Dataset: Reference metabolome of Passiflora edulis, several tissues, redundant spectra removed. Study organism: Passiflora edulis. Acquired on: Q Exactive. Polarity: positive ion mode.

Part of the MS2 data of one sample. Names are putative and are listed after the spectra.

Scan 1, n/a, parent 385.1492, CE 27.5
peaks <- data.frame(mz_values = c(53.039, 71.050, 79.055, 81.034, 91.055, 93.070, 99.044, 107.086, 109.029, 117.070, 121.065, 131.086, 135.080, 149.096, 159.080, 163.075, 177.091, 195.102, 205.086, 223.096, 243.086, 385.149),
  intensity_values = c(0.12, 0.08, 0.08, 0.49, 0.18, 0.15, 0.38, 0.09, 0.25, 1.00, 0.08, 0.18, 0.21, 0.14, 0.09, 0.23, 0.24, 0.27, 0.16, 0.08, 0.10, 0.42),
  ann = c("C4H5+", "C4H7O+", "C6H7+", "C5H5O+", "C7H7+", "C7H9+", "C5H7O2+", "C8H11+", "C6H5O2+", "C9H9+", "C8H9O+", "C10H11+", "C9H11O+", "C10H13O+", "C11H11O+", "C10H11O2+", "C11H13O2+", "C11H15O3+", "C12H13O3+", "C12H15O4+", "C11H15O6+", "precursor"))
Scan 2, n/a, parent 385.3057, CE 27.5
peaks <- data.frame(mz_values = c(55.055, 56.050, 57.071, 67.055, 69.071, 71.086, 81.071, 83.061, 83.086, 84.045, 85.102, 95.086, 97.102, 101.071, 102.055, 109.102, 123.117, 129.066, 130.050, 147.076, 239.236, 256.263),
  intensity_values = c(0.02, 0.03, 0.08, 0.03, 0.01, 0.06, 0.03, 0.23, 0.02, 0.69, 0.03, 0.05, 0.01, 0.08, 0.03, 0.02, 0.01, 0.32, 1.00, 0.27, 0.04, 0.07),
  ann = c("C4H7+", "C3H6N+", "C4H9+", "C5H7+", "C5H9+", "C5H11+", "C6H9+", "C4H7N2+", "C6H11+", "C4H6NO+", "C6H13+", "C7H11+", "C7H13+", "C4H9N2O+", "C4H8NO2+", "C8H13+", "C9H15+", "C5H9N2O2+", "C5H8NO3+", "C5H11N2O3+", NA, "C16H34NO+"))
Scan 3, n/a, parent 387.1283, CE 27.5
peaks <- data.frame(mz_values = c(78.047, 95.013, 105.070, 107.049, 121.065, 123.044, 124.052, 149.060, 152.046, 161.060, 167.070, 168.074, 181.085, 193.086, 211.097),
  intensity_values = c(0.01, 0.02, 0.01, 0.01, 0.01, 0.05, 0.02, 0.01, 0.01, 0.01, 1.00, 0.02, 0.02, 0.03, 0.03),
  ann = c(NA, NA, NA, NA, NA, "C7H7O2+", NA, NA, NA, NA, "C9H11O3+", NA, NA, NA, NA))
Scan 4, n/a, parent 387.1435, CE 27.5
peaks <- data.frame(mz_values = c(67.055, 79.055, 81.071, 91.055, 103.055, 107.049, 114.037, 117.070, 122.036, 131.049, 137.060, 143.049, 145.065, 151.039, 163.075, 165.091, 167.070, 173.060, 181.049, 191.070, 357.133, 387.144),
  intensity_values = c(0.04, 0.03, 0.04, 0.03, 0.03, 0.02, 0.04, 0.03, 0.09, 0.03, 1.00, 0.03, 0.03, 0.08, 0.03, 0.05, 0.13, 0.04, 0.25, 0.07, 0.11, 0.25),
  ann = c(NA, NA, NA, NA, NA, NA, NA, NA, NA, NA, "C8H9O2+", NA, NA, "C8H7O3+", NA, "C10H13O2+", "C9H11O3+", NA, "C9H9O4+", "C11H11O3+", NA, "precursor"))
Scan 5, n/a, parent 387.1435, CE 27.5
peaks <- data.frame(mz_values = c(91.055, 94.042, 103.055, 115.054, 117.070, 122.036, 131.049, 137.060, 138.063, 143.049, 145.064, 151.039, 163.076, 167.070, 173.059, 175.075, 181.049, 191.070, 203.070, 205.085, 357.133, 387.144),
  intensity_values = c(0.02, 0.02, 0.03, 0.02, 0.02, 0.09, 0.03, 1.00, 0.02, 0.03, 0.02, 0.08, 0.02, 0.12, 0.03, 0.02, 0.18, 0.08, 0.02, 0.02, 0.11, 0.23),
  ann = c(NA, NA, NA, NA, NA, NA, NA, "C8H9O2+", NA, NA, NA, "C8H7O3+", NA, "C9H11O3+", NA, NA, "C9H9O4+", "C11H11O3+", NA, NA, "C20H21O6+", "precursor"))
Scan 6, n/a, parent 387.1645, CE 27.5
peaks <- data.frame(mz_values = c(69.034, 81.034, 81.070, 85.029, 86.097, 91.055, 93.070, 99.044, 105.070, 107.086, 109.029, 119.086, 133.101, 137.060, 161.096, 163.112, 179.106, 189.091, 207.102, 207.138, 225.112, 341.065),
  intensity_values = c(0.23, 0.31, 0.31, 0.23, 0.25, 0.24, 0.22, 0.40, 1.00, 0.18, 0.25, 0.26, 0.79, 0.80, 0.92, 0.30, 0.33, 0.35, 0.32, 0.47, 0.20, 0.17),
  ann = c("C4H5O+", "C5H5O+", "C6H9+", "C4H5O2+", NA, "C7H7+", "C7H9+", "C5H7O2+", "C8H9+", "C8H11+", "C6H5O2+", "C9H11+", "C10H13+", "C8H9O2+", "C11H13O+", "C11H15O+", "C11H15O2+", "C12H13O2+", "C12H15O3+", "C13H19O2+", "C12H17O4+", NA))
Scan 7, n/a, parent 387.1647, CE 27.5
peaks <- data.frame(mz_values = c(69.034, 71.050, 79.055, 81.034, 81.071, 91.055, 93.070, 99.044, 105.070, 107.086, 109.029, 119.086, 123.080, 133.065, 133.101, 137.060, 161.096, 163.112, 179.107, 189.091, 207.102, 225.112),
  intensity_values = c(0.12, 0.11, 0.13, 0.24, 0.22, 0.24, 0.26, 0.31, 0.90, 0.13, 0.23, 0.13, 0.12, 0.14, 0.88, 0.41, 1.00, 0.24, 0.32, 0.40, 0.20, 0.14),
  ann = c("C4H5O+", "C4H7O+", "C6H7+", "C5H5O+", "C6H9+", "C7H7+", "C7H9+", "C5H7O2+", "C8H9+", "C8H11+", "C6H5O2+", "C9H11+", "C8H11O+", "C9H9O+", "C10H13+", "C8H9O2+", "C11H13O+", "C11H15O+", "C11H15O2+", "C12H13O2+", "C12H15O3+", "C12H17O4+"))
Scan 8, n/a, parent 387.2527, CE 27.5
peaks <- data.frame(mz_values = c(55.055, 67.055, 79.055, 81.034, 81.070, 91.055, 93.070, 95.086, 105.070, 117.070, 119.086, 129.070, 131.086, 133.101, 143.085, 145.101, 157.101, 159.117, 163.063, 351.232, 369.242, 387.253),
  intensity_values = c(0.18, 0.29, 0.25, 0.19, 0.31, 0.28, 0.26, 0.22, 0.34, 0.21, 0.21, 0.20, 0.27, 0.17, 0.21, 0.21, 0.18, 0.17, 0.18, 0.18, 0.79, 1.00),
  ann = c("C4H7+", "C5H7+", "C6H7+", "C5H5O+", "C6H9+", "C7H7+", "C7H9+", "C7H11+", "C8H9+", "C9H9+", "C9H11+", "C10H9+", "C10H11+", "C10H13+", "C11H11+", "C11H13+", "C12H13+", "C12H15+", NA, "C24H31O2+", "C24H33O3+", "precursor"))
Scan 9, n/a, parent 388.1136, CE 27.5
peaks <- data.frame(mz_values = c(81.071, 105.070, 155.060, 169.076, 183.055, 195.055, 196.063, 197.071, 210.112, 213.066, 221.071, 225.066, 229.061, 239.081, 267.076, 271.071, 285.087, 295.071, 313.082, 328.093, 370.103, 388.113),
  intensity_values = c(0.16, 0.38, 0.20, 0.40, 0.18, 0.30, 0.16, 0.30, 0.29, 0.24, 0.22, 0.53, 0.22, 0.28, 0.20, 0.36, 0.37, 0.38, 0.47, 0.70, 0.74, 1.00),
  ann = c("C6H9+", "C8H9+", "C10H7N2+", "C11H9N2+", "C11H7N2O+", "C12H7N2O+", "C12H8N2O+•", "C12H9N2O+", NA, "C12H9N2O2+", "C14H9N2O+", "C13H9N2O2+", "C12H9N2O3+", "C14H11N2O2+", "C15H11N2O3+", "C14H11N2O4+", "C15H13N2O4+", "C16H11N2O4+", "C16H13N2O5+", "C16H14N3O5+", "C18H16N3O6+", "precursor"))
Scan 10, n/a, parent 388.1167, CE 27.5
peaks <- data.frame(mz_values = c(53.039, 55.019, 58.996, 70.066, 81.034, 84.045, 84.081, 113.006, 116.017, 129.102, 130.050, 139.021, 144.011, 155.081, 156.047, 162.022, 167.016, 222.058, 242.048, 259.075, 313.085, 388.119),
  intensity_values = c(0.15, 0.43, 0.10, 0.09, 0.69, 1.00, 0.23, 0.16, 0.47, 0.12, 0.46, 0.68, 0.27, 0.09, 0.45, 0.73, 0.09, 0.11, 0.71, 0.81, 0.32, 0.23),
  ann = c("C4H5+", "C3H3O+", "C2H3S+", "C4H8N+", "C5H5O+", "C4H6NO+", "C5H10N+", "C5H5OS+", "C4H6NOS+", "C6H13N2O+", "C5H8NO3+", "C7H7OS+", "C5H6NO2S+", "C7H11N2O2+", "C7H10NOS+", "C5H8NO3S+", "C8H7O2S+", NA, "C10H12NO4S+", "C10H15N2O4S+", "C13H17N2O5S+", "precursor"))
Scan 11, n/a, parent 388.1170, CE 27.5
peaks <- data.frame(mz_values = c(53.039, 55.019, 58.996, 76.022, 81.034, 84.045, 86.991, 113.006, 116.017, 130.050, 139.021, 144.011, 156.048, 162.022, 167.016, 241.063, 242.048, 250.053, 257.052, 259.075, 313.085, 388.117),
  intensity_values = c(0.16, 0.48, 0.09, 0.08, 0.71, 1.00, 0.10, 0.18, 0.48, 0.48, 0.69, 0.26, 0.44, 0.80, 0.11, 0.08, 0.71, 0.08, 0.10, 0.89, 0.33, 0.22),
  ann = c("C4H5+", "C3H3O+", "C2H3S+", "C2H6NS+", "C5H5O+", "C4H6NO+", "C3H3OS+", "C5H5OS+", "C4H6NOS+", "C5H8NO3+", "C7H7OS+", "C5H6NO2S+", "C7H10NOS+", "C5H8NO3S+", "C8H7O2S+", NA, "C10H12NO4S+", "C12H12NO3S+", NA, "C10H15N2O4S+", NA, "precursor"))
Scan 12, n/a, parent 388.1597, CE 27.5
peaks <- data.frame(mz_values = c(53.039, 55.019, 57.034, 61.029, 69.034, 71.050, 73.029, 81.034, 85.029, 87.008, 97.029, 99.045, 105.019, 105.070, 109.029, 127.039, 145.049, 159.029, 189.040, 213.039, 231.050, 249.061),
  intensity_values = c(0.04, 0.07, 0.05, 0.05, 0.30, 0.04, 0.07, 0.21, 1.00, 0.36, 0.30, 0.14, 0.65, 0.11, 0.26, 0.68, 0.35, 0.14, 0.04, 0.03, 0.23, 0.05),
  ann = c("C4H5+", "C3H3O+", "C3H5O+", "C2H5O2+", "C4H5O+", "C4H7O+", "C3H5O2+", "C5H5O+", "C4H5O2+", "C3H3O3+", "C5H5O2+", "C5H7O2+", "C3H5O4+", "C8H9+", "C6H5O2+", "C6H7O3+", "C6H9O4+", "C6H7O5+", "C7H9O6+", NA, "C9H11O7+", "C9H13O8+"))
Scan 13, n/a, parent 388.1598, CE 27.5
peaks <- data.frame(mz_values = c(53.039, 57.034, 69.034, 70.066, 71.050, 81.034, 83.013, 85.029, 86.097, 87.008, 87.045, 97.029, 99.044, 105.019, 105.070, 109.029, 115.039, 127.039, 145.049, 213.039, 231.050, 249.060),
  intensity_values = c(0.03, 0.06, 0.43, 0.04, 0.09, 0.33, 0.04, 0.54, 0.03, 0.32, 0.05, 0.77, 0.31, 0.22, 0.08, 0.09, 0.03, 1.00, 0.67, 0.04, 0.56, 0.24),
  ann = c(NA, "C3H5O+", "C4H5O+", NA, "C4H7O+", "C5H5O+", NA, "C4H5O2+", NA, "C3H3O3+", "C4H7O2+", "C5H5O2+", "C5H7O2+", "C3H5O4+", "C8H9+", "C6H5O2+", NA, "C6H7O3+", "C6H9O4+", "C9H9O6+", "C9H11O7+", "C9H13O8+"))
Scan 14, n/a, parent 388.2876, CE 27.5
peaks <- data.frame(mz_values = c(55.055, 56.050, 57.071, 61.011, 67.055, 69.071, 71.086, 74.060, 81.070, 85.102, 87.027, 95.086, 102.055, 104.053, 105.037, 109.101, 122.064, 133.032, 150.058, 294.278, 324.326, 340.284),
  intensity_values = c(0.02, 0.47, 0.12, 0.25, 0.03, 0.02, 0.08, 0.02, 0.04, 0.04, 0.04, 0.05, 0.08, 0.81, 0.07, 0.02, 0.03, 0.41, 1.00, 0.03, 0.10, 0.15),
  ann = c("C4H7+", "C3H6N+", "C4H9+", "C2H5S+", "C5H7+", "C5H9+", "C5H11+", "C3H8NO+", "C6H9+", "C6H13+", "C4H7S+", "C7H11+", "C4H8NO2+", "C4H10NS+", NA, "C8H13+", NA, "C5H9O2S+", "C5H12NO2S+", NA, NA, "C20H38NO3+"))
Scan 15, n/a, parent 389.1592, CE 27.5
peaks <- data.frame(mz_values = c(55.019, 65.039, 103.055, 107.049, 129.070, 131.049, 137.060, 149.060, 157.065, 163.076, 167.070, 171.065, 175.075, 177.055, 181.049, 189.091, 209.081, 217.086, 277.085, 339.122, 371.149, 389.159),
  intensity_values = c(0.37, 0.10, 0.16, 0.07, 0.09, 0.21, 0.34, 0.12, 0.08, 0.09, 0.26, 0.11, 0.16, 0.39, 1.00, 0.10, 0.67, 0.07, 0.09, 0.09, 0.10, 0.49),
  ann = c("C3H3O+", "C5H5+", "C8H7+", "C7H7O+", "C10H9+", "C9H7O+", "C8H9O2+", "C9H9O2+", "C11H9O+", "C10H11O2+", "C9H11O3+", "C8H11O4+", "C11H11O2+", "C10H9O3+", "C9H9O4+", "C12H13O2+", "C11H13O4+", "C13H13O3+", NA, "C20H19O5+", "C21H23O6+", "precursor"))
Scan 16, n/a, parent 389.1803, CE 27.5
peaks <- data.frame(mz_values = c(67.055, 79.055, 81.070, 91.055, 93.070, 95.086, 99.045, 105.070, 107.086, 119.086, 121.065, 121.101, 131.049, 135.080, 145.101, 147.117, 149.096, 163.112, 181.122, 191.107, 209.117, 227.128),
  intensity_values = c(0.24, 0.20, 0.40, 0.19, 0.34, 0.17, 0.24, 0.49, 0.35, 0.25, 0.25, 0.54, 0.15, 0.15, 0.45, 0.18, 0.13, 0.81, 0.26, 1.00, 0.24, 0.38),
  ann = c("C5H7+", "C6H7+", "C6H9+", "C7H7+", "C7H9+", "C7H11+", "C5H7O2+", "C8H9+", "C8H11+", "C9H11+", "C8H9O+", "C9H13+", "C9H7O+", "C9H11O+", "C11H13+", "C11H15+", "C10H13O+", "C11H15O+", "C11H17O2+", "C12H15O2+", "C12H17O3+", "C12H19O4+"))
Scan 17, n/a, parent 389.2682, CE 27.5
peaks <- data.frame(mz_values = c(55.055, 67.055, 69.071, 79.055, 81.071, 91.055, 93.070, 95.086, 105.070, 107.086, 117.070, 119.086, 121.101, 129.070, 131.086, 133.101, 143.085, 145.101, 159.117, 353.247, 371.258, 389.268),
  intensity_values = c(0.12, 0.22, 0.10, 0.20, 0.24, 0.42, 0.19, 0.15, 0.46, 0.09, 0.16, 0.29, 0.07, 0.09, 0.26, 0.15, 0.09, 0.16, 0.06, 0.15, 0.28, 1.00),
  ann = c(NA, "C5H7+", NA, "C6H7+", "C6H9+", "C7H7+", "C7H9+", "C7H11+", "C8H9+", "C8H11+", "C9H9+", "C9H11+", "C9H13+", "C10H9+", "C10H11+", "C10H13+", "C11H11+", "C11H13+", "C12H15+", NA, "C24H35O3+", "precursor"))
Scan 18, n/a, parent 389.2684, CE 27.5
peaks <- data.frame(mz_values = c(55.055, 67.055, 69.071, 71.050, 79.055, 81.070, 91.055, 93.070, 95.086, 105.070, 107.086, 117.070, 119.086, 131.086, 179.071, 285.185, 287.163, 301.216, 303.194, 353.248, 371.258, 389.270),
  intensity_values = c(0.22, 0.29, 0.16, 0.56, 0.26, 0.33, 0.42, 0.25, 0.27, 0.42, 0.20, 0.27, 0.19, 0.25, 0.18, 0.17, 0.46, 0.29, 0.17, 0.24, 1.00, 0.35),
  ann = c("C4H7+", "C5H7+", "C5H9+", "C4H7O+", "C6H7+", "C6H9+", "C7H7+", "C7H9+", "C7H11+", "C8H9+", "C8H11+", "C9H9+", "C9H11+", "C10H11+", "C10H11O3+", "C19H25O2+", NA, "C20H29O2+", NA, "C24H33O2+", "C24H35O3+", "precursor"))
Scan 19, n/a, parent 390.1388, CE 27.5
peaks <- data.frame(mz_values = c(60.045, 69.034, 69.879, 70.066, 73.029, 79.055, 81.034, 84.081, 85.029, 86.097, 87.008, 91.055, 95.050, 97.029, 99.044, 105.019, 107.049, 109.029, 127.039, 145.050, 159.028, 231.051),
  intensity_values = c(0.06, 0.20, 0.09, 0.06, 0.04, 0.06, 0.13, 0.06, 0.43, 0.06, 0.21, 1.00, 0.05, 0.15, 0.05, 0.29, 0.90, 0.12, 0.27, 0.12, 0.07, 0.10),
  ann = c(NA, "C4H5O+", NA, NA, "C3H5O2+", "C6H7+", "C5H5O+", NA, "C4H5O2+", NA, "C3H3O3+", "C7H7+", "C6H7O+", "C5H5O2+", "C5H7O2+", "C3H5O4+", "C7H7O+", "C6H5O2+", "C6H7O3+", "C6H9O4+", "C6H7O5+", "C9H11O7+"))
Scan 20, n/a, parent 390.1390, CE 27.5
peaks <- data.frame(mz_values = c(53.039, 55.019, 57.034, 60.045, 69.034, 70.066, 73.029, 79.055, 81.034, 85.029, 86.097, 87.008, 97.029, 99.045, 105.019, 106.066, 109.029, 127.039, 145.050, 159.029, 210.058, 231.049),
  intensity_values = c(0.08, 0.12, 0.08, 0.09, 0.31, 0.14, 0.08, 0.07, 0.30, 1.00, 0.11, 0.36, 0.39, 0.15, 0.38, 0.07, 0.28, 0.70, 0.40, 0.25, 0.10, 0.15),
  ann = c("C4H5+", "C3H3O+", "C3H5O+", NA, "C4H5O+", NA, "C3H5O2+", "C6H7+", "C5H5O+", "C4H5O2+", NA, "C3H3O3+", "C5H5O2+", "C5H7O2+", "C3H5O4+", NA, "C6H5O2+", "C6H7O3+", "C6H9O4+", "C6H7O5+", NA, NA))
Scan 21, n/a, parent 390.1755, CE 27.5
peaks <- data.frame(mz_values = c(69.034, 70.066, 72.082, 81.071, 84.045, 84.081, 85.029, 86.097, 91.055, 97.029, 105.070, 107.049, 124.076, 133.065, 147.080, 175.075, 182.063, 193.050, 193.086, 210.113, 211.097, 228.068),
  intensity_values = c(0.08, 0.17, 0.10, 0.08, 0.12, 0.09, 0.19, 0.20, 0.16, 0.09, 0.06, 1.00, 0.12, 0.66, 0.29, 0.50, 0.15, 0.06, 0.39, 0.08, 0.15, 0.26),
  ann = c("C4H5O+", NA, NA, "C6H9+", NA, NA, "C4H5O2+", NA, "C7H7+", "C5H5O2+", "C8H9+", "C7H7O+", NA, "C9H9O+", "C10H11O+", "C11H11O2+", NA, "C10H9O4+", "C11H13O3+", "C11H16NO3+", "C11H15O4+", NA))
Scan 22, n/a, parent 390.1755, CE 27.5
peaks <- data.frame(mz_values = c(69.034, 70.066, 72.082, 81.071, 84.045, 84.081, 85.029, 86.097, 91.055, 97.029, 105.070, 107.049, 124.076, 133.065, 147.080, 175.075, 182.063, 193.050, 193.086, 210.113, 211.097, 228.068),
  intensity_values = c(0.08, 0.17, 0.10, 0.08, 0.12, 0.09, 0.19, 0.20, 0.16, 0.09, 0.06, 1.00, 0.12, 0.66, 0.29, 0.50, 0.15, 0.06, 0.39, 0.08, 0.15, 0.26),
  ann = c("C4H5O+", NA, NA, "C6H9+", NA, NA, "C4H5O2+", NA, "C7H7+", "C5H5O2+", "C8H9+", "C7H7O+", NA, "C9H9O+", "C10H11O+", "C11H11O2+", NA, "C10H9O4+", "C11H13O3+", "C11H16NO3+", "C11H15O4+", NA))
Scan 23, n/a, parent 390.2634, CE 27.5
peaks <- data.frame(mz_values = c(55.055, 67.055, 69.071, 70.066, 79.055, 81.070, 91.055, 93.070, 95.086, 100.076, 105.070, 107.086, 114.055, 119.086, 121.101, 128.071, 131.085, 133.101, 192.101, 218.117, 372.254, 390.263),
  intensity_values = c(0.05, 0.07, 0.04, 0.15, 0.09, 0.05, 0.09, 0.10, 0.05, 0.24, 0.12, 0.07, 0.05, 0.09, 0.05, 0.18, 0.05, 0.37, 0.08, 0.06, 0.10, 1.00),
  ann = c("C4H7+", "C5H7+", "C5H9+", "C4H8N+", "C6H7+", "C6H9+", "C7H7+", "C7H9+", "C7H11+", "C5H10NO+", "C8H9+", "C8H11+", "C5H8NO2+", "C9H11+", "C9H13+", "C6H10NO2+", "C10H11+", "C10H13+", "C11H14NO2+", "C13H16NO2+", "C23H34NO3+", "precursor"))
Scan 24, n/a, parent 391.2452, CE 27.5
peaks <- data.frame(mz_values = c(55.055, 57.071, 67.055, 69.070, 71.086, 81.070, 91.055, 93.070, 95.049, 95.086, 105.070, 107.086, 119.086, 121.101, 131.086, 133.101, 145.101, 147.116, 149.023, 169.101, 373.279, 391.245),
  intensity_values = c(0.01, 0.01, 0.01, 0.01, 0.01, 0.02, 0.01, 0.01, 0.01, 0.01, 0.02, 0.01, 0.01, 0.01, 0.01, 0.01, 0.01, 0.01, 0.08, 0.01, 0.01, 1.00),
  ann = c("C4H7+", "C4H9+", "C5H7+", "C5H9+", "C5H11+", "C6H9+", "C7H7+", "C7H9+", "C6H7O+", "C7H11+", "C8H9+", "C8H11+", "C9H11+", "C9H13+", "C10H11+", "C10H13+", "C11H13+", "C11H15+", "C8H5O3+", "C13H13+", NA, "precursor"))
Scan 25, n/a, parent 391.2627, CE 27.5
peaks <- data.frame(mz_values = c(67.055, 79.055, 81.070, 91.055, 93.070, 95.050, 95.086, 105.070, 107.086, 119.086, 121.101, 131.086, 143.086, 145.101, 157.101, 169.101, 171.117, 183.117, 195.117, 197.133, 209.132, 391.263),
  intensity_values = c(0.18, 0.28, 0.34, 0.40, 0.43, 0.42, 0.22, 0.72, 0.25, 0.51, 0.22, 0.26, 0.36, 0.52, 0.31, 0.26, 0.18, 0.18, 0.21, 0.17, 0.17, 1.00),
  ann = c("C5H7+", "C6H7+", "C6H9+", "C7H7+", "C7H9+", "C6H7O+", "C7H11+", "C8H9+", "C8H11+", "C9H11+", "C9H13+", "C10H11+", "C11H11+", "C11H13+", "C12H13+", "C13H13+", "C13H15+", "C14H15+", "C15H15+", "C15H17+", "C16H17+", "precursor"))

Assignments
1 (385.1492): Composition C18H25O9+; not identified further.
2 (385.3057): [M+H]+, C21H40N2O4, CCCCCCCCCCCCCCCC(=O)NC(CCC(N)=O)C(=O)O, Gln-C16:0 [level 2] Chain isomers are possible.
3 (387.1283): Composition C17H23O10+; not identified further. Estimated probability 0.98.
4 (387.1435): Composition C21H23O7+; not identified further.
5 (387.1435): Composition C21H23O7+; not identified further.
6 (387.1645): Ion C18H27O9+; neutral C18H26O9, RDBE 6; structure open.
7 (387.1647): C18H27O9+; most likely C18H26O9 as [M+H]+. No structure assigned. Estimated probability 0.83.
8 (387.2527): Composition C24H35O4+; not identified further. Estimated probability 1.00.
9 (388.1136): C18H18N3O7+; most likely C18H17N3O7 as [M+H]+. No structure assigned.
10 (388.1167): C15H22N3O7S+; most likely C15H21N3O7S as [M+H]+. No structure assigned.
11 (388.1170): C15H22N3O7S+; most likely C15H21N3O7S as [M+H]+. No structure assigned. Estimated probability 0.99.
12 (388.1597): C17H26NO9+; most likely C17H22O9 as [M+NH4]+. No structure assigned.
Possible structures for C17H22O9 [M+NH4]+ (probability): O=C(O)CC(=O)OCC1OC(OCCc2ccccc2)C(O)C(O)C1O (in silico) 15% | other 85%
13 (388.1598): C17H26NO9+; most likely C17H22O9 as [M+NH4]+. No structure assigned.
Possible structures for C17H22O9 [M+NH4]+ (probability): O=C(O)CC(=O)OCC1OC(OCCc2ccccc2)C(O)C(O)C1O (in silico) 19% | other 81%
14 (388.2876): C21H41NO3S, seen as [M+H]+. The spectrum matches Met-C16:0, C(C)CCCCCCCCCCCCCC(=O)NC(CCSC)C(=O)O (MSI level 2). The spectrum does not place double bonds or branches.
15 (389.1592): C21H25O7+; most likely C21H24O7 as [M+H]+. No structure assigned. Likely class: Furanoid lignans. Estimated probability 0.75.
Possible structures for C21H24O7 [M+H]+ (probability): Medioresil, COc1cc(C2OCC3C(c4cc(OC)c(O)c(OC)c4)OCC23)ccc1O 12% | COc1cc(CC2COCC2C(=O)c2cc(OC)c(O)c(OC)c2)ccc1O (in silico) 11% | other 77%
16 (389.1803): C18H29O9+; most likely C18H28O9 as [M+H]+. No structure assigned.
17 (389.2682): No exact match. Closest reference: Gitoxigenin, CC12CCC(O)CC1CCC1C2CCC2(C)C(C3=CC(=O)OC3)C(O)CC12O ([M+H-H2O]+ 373.2373), shifted by +16.0313 (+CH4). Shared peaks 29, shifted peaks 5. Ion formula C24H37O4+. The scaffold is a hypothesis.
18 (389.2684): Composition C24H37O4+; not identified further. Estimated probability 0.99.
19 (390.1388): C16H24NO10+; most likely C16H20O10 as [M+NH4]+. No structure assigned. Estimated probability 0.94.
Possible structures for C16H20O10 [M+NH4]+ (probability): O=C(O)CC(=O)OCC1OC(Oc2ccccc2CO)C(O)C(O)C1O (in silico) 15% | other 85%
20 (390.1390): C16H24NO10+; most likely C16H20O10 as [M+NH4]+. No structure assigned. Likely class: Organooxygen compounds.
21 (390.1755): C17H28NO9+; most likely C17H24O9 as [M+NH4]+. No structure assigned.
22 (390.1755): C17H28NO9+; most likely C17H24O9 as [M+NH4]+. No structure assigned.
23 (390.2634): Composition C23H36NO4+; not identified further.
24 (391.2452): C21H36NaO5+; most likely C21H36O5 as [M+Na]+. No structure assigned.
25 (391.2627): The ion is best explained as C27H35O2+.
